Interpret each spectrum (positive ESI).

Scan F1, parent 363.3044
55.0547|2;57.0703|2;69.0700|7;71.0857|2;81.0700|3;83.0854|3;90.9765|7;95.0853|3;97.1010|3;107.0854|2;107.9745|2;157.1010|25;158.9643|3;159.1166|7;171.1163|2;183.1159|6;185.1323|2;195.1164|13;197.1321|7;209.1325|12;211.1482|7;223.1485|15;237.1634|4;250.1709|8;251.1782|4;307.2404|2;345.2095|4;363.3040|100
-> The ion is C27H39+. It comes off at 7.3 min.
Annotated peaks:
- 363.3040 precursor
- 251.1782 C19H23+
- 250.1709 C19H22+•
- 237.1634 C18H21+
- 223.1485 C17H19+
- 211.1482 C16H19+
- 209.1325 C16H17+
- 197.1321 C15H17+
- 195.1164 C15H15+
- 185.1323 C14H17+
- 183.1159 C14H15+
- 171.1163 C13H15+
- 159.1166 C12H15+
- 157.1010 C12H13+
- 107.0854 C8H11+
- 97.1010 C7H13+
- 95.0853 C7H11+
- 83.0854 C6H11+
- 81.0700 C6H9+
- 71.0857 C5H11+
- 69.0700 C5H9+
- 57.0703 C4H9+
- 55.0547 C4H7+

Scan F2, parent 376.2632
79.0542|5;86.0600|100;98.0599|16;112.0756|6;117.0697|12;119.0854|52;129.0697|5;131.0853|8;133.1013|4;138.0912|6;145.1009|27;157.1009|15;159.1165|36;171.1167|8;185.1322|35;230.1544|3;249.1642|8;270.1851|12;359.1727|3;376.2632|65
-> Tentative composition C26H34NO+. It comes off at 7.3 min.
Annotated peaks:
- 376.2632 precursor
- 270.1851 C18H24NO+
- 249.1642 C19H21+
- 185.1322 C14H17+
- 171.1167 C13H15+
- 159.1165 C12H15+
- 157.1009 C12H13+
- 145.1009 C11H13+
- 138.0912 C8H12NO+
- 133.1013 C10H13+
- 131.0853 C10H11+
- 129.0697 C10H9+
- 119.0854 C9H11+
- 117.0697 C9H9+
- 112.0756 C6H10NO+
- 98.0599 C5H8NO+
- 86.0600 C4H8NO+
- 79.0542 C6H7+

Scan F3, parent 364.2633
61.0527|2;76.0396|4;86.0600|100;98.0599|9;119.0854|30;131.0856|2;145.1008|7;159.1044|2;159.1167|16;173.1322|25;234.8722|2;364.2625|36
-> The ion is C25H34NO+. It comes off at 7.4 min.
Annotated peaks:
- 364.2625 precursor
- 173.1322 C13H17+
- 159.1167 C12H15+
- 145.1008 C11H13+
- 119.0854 C9H11+
- 98.0599 C5H8NO+
- 86.0600 C4H8NO+

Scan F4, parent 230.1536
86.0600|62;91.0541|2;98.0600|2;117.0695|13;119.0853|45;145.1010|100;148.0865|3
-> The ion is C15H20NO+. It comes off at 7.4 min.
Annotated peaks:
- 145.1010 C11H13+
- 119.0853 C9H11+
- 117.0695 C9H9+
- 86.0600 C4H8NO+

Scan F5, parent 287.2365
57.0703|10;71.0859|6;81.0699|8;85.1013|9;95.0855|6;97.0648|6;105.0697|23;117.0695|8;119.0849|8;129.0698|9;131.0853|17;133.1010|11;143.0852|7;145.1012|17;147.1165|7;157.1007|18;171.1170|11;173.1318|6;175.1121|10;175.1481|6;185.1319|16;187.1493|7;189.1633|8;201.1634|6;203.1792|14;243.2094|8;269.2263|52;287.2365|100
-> The ion is C20H31O+. It comes off at 7.4 min.
Annotated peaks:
- 287.2365 precursor
- 269.2263 C20H29+
- 243.2094 C18H27+
- 203.1792 C15H23+
- 201.1634 C15H21+
- 189.1633 C14H21+
- 185.1319 C14H17+
- 175.1481 C13H19+
- 175.1121 C12H15O+
- 173.1318 C13H17+
- 171.1170 C13H15+
- 157.1007 C12H13+
- 147.1165 C11H15+
- 145.1012 C11H13+
- 143.0852 C11H11+
- 133.1010 C10H13+
- 131.0853 C10H11+
- 129.0698 C10H9+
- 119.0849 C9H11+
- 117.0695 C9H9+
- 105.0697 C8H9+
- 97.0648 C6H9O+
- 95.0855 C7H11+
- 85.1013 C6H13+
- 81.0699 C6H9+
- 71.0859 C5H11+
- 57.0703 C4H9+

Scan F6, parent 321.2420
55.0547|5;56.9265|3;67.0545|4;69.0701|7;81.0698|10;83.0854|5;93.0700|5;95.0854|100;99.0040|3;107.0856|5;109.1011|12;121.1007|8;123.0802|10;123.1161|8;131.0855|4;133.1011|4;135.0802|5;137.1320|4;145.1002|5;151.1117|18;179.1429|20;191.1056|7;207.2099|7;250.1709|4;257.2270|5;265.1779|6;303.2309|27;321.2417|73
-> The ion is C20H33O3+. It comes off at 7.4 min.
Annotated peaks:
- 321.2417 precursor
- 303.2309 C20H31O2+
- 257.2270 C19H29+
- 207.2099 C15H27+
- 191.1056 C12H15O2+
- 179.1429 C12H19O+
- 151.1117 C10H15O+
- 145.1002 C11H13+
- 135.0802 C9H11O+
- 131.0855 C10H11+
- 123.1161 C9H15+
- 123.0802 C8H11O+
- 121.1007 C9H13+
- 109.1011 C8H13+
- 107.0856 C8H11+
- 95.0854 C7H11+
- 93.0700 C7H9+
- 83.0854 C6H11+
- 81.0698 C6H9+
- 69.0701 C5H9+
- 67.0545 C5H7+
- 55.0547 C4H7+

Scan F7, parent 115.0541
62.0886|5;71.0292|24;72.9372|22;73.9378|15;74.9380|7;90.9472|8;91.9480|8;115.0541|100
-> Unknown. It comes off at 7.4 min.

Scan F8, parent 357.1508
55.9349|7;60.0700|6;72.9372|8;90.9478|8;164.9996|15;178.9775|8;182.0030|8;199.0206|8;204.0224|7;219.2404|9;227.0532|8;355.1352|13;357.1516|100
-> Unassigned. It comes off at 7.5 min.

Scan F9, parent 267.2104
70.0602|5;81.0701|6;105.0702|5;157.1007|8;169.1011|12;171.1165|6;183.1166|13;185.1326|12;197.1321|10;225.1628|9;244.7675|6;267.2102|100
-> The ion is C20H27+. It comes off at 7.5 min.
Annotated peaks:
- 267.2102 precursor
- 225.1628 C17H21+
- 197.1321 C15H17+
- 185.1326 C14H17+
- 183.1166 C14H15+
- 171.1165 C13H15+
- 169.1011 C13H13+
- 157.1007 C12H13+
- 105.0702 C8H9+
- 81.0701 C6H9+

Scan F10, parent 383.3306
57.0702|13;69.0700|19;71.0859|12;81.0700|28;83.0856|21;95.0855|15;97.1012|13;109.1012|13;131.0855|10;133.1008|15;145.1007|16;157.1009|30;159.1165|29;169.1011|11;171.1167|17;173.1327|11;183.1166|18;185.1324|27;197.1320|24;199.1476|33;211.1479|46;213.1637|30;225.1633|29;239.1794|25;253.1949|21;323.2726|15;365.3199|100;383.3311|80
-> The ion is C27H43O+. Class: Steroids and steroid derivatives. It comes off at 7.6 min.
Annotated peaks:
- 383.3311 precursor
- 365.3199 C27H41+
- 323.2726 C24H35+
- 253.1949 C19H25+
- 239.1794 C18H23+
- 225.1633 C17H21+
- 213.1637 C16H21+
- 211.1479 C16H19+
- 199.1476 C15H19+
- 197.1320 C15H17+
- 185.1324 C14H17+
- 183.1166 C14H15+
- 173.1327 C13H17+
- 171.1167 C13H15+
- 169.1011 C13H13+
- 159.1165 C12H15+
- 157.1009 C12H13+
- 145.1007 C11H13+
- 133.1008 C10H13+
- 131.0855 C10H11+
- 109.1012 C8H13+
- 97.1012 C7H13+
- 95.0855 C7H11+
- 83.0856 C6H11+
- 81.0700 C6H9+
- 71.0859 C5H11+
- 69.0700 C5H9+
- 57.0702 C4H9+

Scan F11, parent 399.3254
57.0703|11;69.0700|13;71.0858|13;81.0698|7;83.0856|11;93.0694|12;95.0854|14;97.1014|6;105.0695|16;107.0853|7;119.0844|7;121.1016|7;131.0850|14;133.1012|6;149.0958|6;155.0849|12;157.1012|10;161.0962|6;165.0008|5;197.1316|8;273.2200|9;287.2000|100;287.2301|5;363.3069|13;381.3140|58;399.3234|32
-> The ion is C27H43O2+. It comes off at 7.7 min.
Annotated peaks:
- 399.3234 precursor
- 381.3140 C27H41O+
- 287.2000 C19H27O2+
- 273.2200 C19H29O+
- 197.1316 C15H17+
- 161.0962 C11H13O+
- 157.1012 C12H13+
- 155.0849 C12H11+
- 149.0958 C10H13O+
- 133.1012 C10H13+
- 131.0850 C10H11+
- 121.1016 C9H13+
- 119.0844 C9H11+
- 107.0853 C8H11+
- 105.0695 C8H9+
- 97.1014 C7H13+
- 95.0854 C7H11+
- 93.0694 C7H9+
- 83.0856 C6H11+
- 81.0698 C6H9+
- 71.0858 C5H11+
- 69.0700 C5H9+
- 57.0703 C4H9+

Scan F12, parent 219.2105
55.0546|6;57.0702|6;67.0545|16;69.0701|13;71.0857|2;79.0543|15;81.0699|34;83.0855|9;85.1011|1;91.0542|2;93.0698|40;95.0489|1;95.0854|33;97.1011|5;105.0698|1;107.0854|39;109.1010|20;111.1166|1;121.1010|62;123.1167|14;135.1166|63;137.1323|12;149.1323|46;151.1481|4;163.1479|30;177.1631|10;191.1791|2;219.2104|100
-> The ion is C16H27+. It comes off at 7.7 min.
Annotated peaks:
- 219.2104 precursor
- 177.1631 C13H21+
- 163.1479 C12H19+
- 151.1481 C11H19+
- 149.1323 C11H17+
- 137.1323 C10H17+
- 135.1166 C10H15+
- 123.1167 C9H15+
- 121.1010 C9H13+
- 109.1010 C8H13+
- 107.0854 C8H11+
- 97.1011 C7H13+
- 95.0854 C7H11+
- 93.0698 C7H9+
- 83.0855 C6H11+
- 81.0699 C6H9+
- 79.0543 C6H7+
- 69.0701 C5H9+
- 67.0545 C5H7+
- 57.0702 C4H9+
- 55.0546 C4H7+

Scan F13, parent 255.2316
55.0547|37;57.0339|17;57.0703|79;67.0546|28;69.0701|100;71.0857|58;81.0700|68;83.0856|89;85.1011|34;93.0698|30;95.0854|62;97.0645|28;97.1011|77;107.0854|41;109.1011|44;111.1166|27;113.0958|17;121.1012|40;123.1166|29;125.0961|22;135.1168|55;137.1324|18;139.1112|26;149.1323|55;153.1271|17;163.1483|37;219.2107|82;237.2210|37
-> The ion is C16H31O2+. Class: Fatty Acyls. It comes off at 7.7 min.
Annotated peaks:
- 237.2210 C16H29O+
- 219.2107 C16H27+
- 153.1271 C10H17O+
- 139.1112 C9H15O+
- 137.1324 C10H17+
- 135.1168 C10H15+
- 125.0961 C8H13O+
- 123.1166 C9H15+
- 121.1012 C9H13+
- 113.0958 C7H13O+
- 111.1166 C8H15+
- 109.1011 C8H13+
- 107.0854 C8H11+
- 97.1011 C7H13+
- 97.0645 C6H9O+
- 95.0854 C7H11+
- 93.0698 C7H9+
- 85.1011 C6H13+
- 83.0856 C6H11+
- 81.0700 C6H9+
- 71.0857 C5H11+
- 69.0701 C5H9+
- 67.0546 C5H7+
- 57.0703 C4H9+
- 57.0339 C3H5O+
- 55.0547 C4H7+

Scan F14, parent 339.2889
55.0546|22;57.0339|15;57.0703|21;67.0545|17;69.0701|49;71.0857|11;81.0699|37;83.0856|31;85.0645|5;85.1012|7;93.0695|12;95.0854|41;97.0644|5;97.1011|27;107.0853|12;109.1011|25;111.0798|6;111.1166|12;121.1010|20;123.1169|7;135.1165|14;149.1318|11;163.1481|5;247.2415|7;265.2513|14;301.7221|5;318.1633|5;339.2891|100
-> Ion C21H39O3+, likely [M+H-H2O]+ of C21H40O4; structure open. Class: Glycerolipids. It comes off at 7.8 min.
Annotated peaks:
- 339.2891 precursor
- 265.2513 C18H33O+
- 247.2415 C18H31+
- 163.1481 C12H19+
- 149.1318 C11H17+
- 135.1165 C10H15+
- 123.1169 C9H15+
- 121.1010 C9H13+
- 111.1166 C8H15+
- 111.0798 C7H11O+
- 109.1011 C8H13+
- 107.0853 C8H11+
- 97.1011 C7H13+
- 97.0644 C6H9O+
- 95.0854 C7H11+
- 93.0695 C7H9+
- 85.1012 C6H13+
- 85.0645 C5H9O+
- 83.0856 C6H11+
- 81.0699 C6H9+
- 71.0857 C5H11+
- 69.0701 C5H9+
- 67.0545 C5H7+
- 57.0703 C4H9+
- 57.0339 C3H5O+
- 55.0546 C4H7+

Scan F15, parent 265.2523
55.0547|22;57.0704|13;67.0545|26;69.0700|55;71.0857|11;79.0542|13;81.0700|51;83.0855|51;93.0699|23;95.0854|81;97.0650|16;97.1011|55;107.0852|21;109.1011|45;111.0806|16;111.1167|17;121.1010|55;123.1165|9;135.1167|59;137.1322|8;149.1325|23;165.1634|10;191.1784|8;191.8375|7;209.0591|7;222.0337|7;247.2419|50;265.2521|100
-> The ion is C18H33O+. Class: Fatty Acyls. It comes off at 7.8 min.
Annotated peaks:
- 265.2521 precursor
- 247.2419 C18H31+
- 191.1784 C14H23+
- 165.1634 C12H21+
- 149.1325 C11H17+
- 137.1322 C10H17+
- 135.1167 C10H15+
- 123.1165 C9H15+
- 121.1010 C9H13+
- 111.1167 C8H15+
- 111.0806 C7H11O+
- 109.1011 C8H13+
- 107.0852 C8H11+
- 97.1011 C7H13+
- 97.0650 C6H9O+
- 95.0854 C7H11+
- 93.0699 C7H9+
- 83.0855 C6H11+
- 81.0700 C6H9+
- 79.0542 C6H7+
- 71.0857 C5H11+
- 69.0700 C5H9+
- 67.0545 C5H7+
- 57.0704 C4H9+
- 55.0547 C4H7+

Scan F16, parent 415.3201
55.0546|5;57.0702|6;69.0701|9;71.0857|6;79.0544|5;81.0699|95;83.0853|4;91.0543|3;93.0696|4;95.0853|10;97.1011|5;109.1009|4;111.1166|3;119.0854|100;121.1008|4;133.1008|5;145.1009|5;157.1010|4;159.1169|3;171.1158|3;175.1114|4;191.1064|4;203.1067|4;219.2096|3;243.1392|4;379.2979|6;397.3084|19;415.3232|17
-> The ion is C27H43O3+. It comes off at 7.8 min.
Annotated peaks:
- 415.3232 precursor
- 397.3084 C27H41O2+
- 379.2979 C27H39O+
- 203.1067 C13H15O2+
- 175.1114 C12H15O+
- 157.1010 C12H13+
- 145.1009 C11H13+
- 133.1008 C10H13+
- 119.0854 C9H11+
- 97.1011 C7H13+
- 95.0853 C7H11+
- 93.0696 C7H9+
- 83.0853 C6H11+
- 81.0699 C6H9+
- 79.0544 C6H7+
- 71.0857 C5H11+
- 69.0701 C5H9+
- 57.0702 C4H9+
- 55.0546 C4H7+

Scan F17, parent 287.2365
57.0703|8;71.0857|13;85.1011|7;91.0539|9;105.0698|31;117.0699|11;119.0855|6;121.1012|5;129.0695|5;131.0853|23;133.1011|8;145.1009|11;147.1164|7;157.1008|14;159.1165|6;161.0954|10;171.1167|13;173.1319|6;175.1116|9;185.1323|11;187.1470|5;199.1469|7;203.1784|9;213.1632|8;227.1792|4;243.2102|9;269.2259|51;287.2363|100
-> The ion is C20H31O+. It comes off at 7.8 min.
Annotated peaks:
- 287.2363 precursor
- 269.2259 C20H29+
- 243.2102 C18H27+
- 227.1792 C17H23+
- 213.1632 C16H21+
- 203.1784 C15H23+
- 199.1469 C15H19+
- 187.1470 C14H19+
- 185.1323 C14H17+
- 175.1116 C12H15O+
- 173.1319 C13H17+
- 171.1167 C13H15+
- 161.0954 C11H13O+
- 159.1165 C12H15+
- 157.1008 C12H13+
- 147.1164 C11H15+
- 145.1009 C11H13+
- 133.1011 C10H13+
- 131.0853 C10H11+
- 129.0695 C10H9+
- 121.1012 C9H13+
- 119.0855 C9H11+
- 117.0699 C9H9+
- 105.0698 C8H9+
- 91.0539 C7H7+
- 85.1011 C6H13+
- 71.0857 C5H11+
- 57.0703 C4H9+

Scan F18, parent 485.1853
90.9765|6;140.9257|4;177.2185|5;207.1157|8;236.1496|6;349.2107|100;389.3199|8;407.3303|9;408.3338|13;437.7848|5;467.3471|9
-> No annotation. It comes off at 7.9 min.

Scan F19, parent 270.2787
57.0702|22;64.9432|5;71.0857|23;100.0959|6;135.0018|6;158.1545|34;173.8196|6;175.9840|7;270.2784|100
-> Ion C17H36NO+, likely [M+H]+ of C17H35NO; structure open. It comes off at 7.9 min.
Structure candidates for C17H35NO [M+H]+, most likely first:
- N,N-bis(2-ethylhexyl)formamide, CCCCC(CC)CN(C=O)CC(CC)CCCC 24%
- N-octylnonanamide, CCCCCCCCNC(=O)CCCCCCCC 6%
- N,N-dioctylformamide, CCCCCCCCN(C=O)CCCCCCCC 4%
- none of these 66%
Annotated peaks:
- 270.2784 precursor
- 158.1545 C9H20NO+
- 71.0857 C5H11+
- 57.0702 C4H9+

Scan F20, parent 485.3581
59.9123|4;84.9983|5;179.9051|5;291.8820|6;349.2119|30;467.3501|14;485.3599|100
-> Not annotated. It comes off at 7.9 min.

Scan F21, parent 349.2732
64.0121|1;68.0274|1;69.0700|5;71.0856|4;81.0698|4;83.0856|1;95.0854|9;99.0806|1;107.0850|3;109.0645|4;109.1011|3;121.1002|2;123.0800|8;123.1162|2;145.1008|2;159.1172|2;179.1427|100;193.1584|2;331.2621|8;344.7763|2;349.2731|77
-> The ion is C22H37O3+. It comes off at 8.0 min.
Annotated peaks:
- 349.2731 precursor
- 331.2621 C22H35O2+
- 179.1427 C12H19O+
- 123.0800 C8H11O+
- 109.0645 C7H9O+
- 95.0854 C7H11+
- 71.0856 C5H11+
- 69.0700 C5H9+

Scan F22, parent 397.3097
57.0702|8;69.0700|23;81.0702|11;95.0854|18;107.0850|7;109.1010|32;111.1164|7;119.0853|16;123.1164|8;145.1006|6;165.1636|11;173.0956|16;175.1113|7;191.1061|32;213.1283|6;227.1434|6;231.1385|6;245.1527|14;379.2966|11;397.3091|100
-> The ion is C27H41O2+. Class: Steroids and steroid derivatives. It comes off at 8.0 min.
Annotated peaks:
- 397.3091 precursor
- 245.1527 C16H21O2+
- 231.1385 C15H19O2+
- 227.1434 C16H19O+
- 191.1061 C12H15O2+
- 175.1113 C12H15O+
- 173.0956 C12H13O+
- 165.1636 C12H21+
- 145.1006 C11H13+
- 123.1164 C9H15+
- 119.0853 C9H11+
- 111.1164 C8H15+
- 109.1010 C8H13+
- 107.0850 C8H11+
- 95.0854 C7H11+
- 81.0702 C6H9+
- 69.0700 C5H9+
- 57.0702 C4H9+

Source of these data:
Source given for the study: environmental samples
Acquired on: Q Exactive
Sample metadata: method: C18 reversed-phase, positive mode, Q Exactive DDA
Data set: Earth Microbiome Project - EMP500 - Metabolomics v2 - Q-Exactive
